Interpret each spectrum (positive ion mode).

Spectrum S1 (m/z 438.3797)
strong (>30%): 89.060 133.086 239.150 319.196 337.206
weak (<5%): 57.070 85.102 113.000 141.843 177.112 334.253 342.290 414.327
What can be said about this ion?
Ion C23H52NO6+, likely [M+NH4]+ of C23H48O6; structure open. Likely class: Organooxygen compounds. tR 7.4 min.
Chance of each structure for C23H48O6 [M+NH4]+: 2-[2-[2-[2-(2-tridecoxyethoxy)ethoxy]ethoxy]ethoxy]ethanol, CCCCCCCCCCCCCOCCOCCOCCOCCOCCO, p=0.14; CCCCCCCCCCCC(C)OCCOCCOCCOCCOCCO (in silico), p=0.09; CCCCCCCC(CCCCC)OCCOCCOCCOCCOCCO, p=0.03; something else, p=0.74
Annotated peaks: 239.150 C10H23O6+

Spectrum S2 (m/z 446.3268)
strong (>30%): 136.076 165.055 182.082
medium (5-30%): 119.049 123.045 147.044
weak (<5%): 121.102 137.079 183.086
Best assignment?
The ion is C27H44NO4+. Likely class: Carboxylic acids and derivatives. tR 7.5 min.
Annotated peaks: 119.049 C8H7O+; 123.045 C7H7O2+; 136.076 C8H10NO+; 147.044 C9H7O2+; 165.055 C9H9O3+; 182.082 C9H12NO3+

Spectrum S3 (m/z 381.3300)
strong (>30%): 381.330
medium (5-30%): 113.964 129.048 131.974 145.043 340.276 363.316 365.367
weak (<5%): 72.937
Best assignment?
No annotation. tR 7.5 min.

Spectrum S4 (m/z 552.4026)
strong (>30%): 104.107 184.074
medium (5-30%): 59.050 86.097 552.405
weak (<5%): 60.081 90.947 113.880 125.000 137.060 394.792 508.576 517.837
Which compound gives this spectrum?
LPC 20:0, C28H58NO7P, [M+H]+; lysophosphatidylcholine by its class-specific fragments. tR 7.5 min.
Annotated peaks: 59.050 C3H7O+; 60.081 C3H10N+; 86.097 C5H12N+; 104.107 C5H14NO+; 125.000 C2H6O4P+; 184.074 C5H15NO4P+; 552.405 precursor

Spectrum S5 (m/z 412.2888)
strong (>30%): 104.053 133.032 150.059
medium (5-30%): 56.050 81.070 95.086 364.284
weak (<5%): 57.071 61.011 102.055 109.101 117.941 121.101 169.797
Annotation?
Ion C23H42NO3S+, likely [M+H]+ of C23H41NO3S; structure open. Likely class: Carboxylic acids and derivatives. tR 7.6 min.
Annotated peaks: 56.050 C3H6N+; 81.070 C6H9+; 95.086 C7H11+; 104.053 C4H10NS+; 109.101 C8H13+; 133.032 C5H9O2S+; 150.059 C5H12NO2S+; 364.284 C22H38NO3+ (loss of CH4S)

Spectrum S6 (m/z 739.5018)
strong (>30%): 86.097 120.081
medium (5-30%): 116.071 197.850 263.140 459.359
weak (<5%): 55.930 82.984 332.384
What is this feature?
Ion C42H67N4O7+, likely [M+H]+ of C42H66N4O7; structure open. Likely class: Carboxylic acids and derivatives. tR 7.6 min.
Chance of each structure for C42H66N4O7 [M+H]+: CCCCCC=CCC=CCCCCCCCC(=O)NC(C(=O)NC(C(=O)NC(Cc1ccccc1)C(=O)N1CCCC1C(=O)O)C(C)CC)C(C)O (in silico), p=0.18; something else, p=0.82
Annotated peaks: 86.097 C5H12N+; 116.071 C5H10NO2+; 120.081 C8H10N+; 263.140 C14H19N2O3+; 459.359 C28H47N2O3+

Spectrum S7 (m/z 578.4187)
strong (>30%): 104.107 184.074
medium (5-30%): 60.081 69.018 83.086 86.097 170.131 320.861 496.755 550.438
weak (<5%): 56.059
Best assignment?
Level 3: LPC 22:1 | C30H60NO7P | [M+H]+. The chain is known only by its carbons and double bonds. tR 7.6 min.
Annotated peaks: 60.081 C3H10N+; 83.086 C6H11+; 86.097 C5H12N+; 104.107 C5H14NO+; 184.074 C5H15NO4P+

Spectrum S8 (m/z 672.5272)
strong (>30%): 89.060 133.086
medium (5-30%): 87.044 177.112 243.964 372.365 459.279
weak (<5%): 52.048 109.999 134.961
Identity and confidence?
Ion C34H74NO11+, likely [M+NH4]+ of C34H70O11; structure open. tR 7.6 min.
Chance of each structure for C34H70O11 [M+NH4]+: CCCCCCCCCCCCCCOCCOCCOCCOCCOCCOCCOCCOCCOCCOCCO, p=0.28; CCCCCCCCCCCCC(C)OCCOCCOCCOCCOCCOCCOCCOCCOCCOCCO (in silico), p=0.05; something else, p=0.67
Annotated peaks: 87.044 C4H7O2+; 89.060 C4H9O2+; 133.086 C6H13O3+; 177.112 C8H17O4+; 459.279 C20H43O11+

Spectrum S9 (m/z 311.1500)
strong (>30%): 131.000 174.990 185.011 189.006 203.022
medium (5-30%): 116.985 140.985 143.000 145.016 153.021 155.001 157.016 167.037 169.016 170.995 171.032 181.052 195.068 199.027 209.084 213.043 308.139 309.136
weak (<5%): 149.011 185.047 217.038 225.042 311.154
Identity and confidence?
No annotation. tR 7.7 min.

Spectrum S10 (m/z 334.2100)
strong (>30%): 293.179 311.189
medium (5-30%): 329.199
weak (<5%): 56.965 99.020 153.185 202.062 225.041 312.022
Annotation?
Unassigned. tR 7.7 min.

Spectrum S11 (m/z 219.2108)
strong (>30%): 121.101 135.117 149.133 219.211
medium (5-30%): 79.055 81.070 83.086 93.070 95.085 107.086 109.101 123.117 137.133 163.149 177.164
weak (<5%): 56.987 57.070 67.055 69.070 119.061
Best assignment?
The ion is C16H27+. tR 7.7 min.
Annotated peaks: 57.070 C4H9+; 67.055 C5H7+; 69.070 C5H9+; 79.055 C6H7+; 81.070 C6H9+; 83.086 C6H11+; 93.070 C7H9+; 95.085 C7H11+; 107.086 C8H11+; 109.101 C8H13+; 121.101 C9H13+ (loss of C7H14); 123.117 C9H15+ (loss of C7H12); 135.117 C10H15+ (loss of C6H12); 137.133 C10H17+ (loss of C6H10); 149.133 C11H17+ (loss of C5H10); 163.149 C12H19+ (loss of C4H8); 177.164 C13H21+ (loss of C3H6); 219.211 precursor

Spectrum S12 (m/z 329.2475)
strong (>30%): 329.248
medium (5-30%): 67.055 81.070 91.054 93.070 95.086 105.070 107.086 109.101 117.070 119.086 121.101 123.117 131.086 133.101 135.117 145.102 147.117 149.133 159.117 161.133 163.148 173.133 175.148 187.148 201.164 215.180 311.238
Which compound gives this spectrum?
The ion is C22H33O2+. Likely class: Fatty Acyls. tR 7.7 min.
Annotated peaks: 67.055 C5H7+; 81.070 C6H9+; 91.054 C7H7+; 93.070 C7H9+; 95.086 C7H11+; 105.070 C8H9+; 107.086 C8H11+; 109.101 C8H13+; 117.070 C9H9+; 119.086 C9H11+; 121.101 C9H13+; 123.117 C9H15+; 131.086 C10H11+; 133.101 C10H13+; 135.117 C10H15+; 145.102 C11H13+; 147.117 C11H15+; 149.133 C11H17+; 159.117 C12H15+; 161.133 C12H17+; 163.148 C12H19+; 173.133 C13H17+; 175.148 C13H19+; 187.148 C14H19+; 201.164 C15H21+; 215.180 C16H23+; 311.238 C22H31O+ (loss of H2O); 329.248 precursor

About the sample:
Sample origin: Mus musculus
MS platform: Q Exactive
Material: ileum
Extract: methanol-water (1:1)
Method: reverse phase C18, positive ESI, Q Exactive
Title: ABX 3D Mouse Plates 1-16
Repository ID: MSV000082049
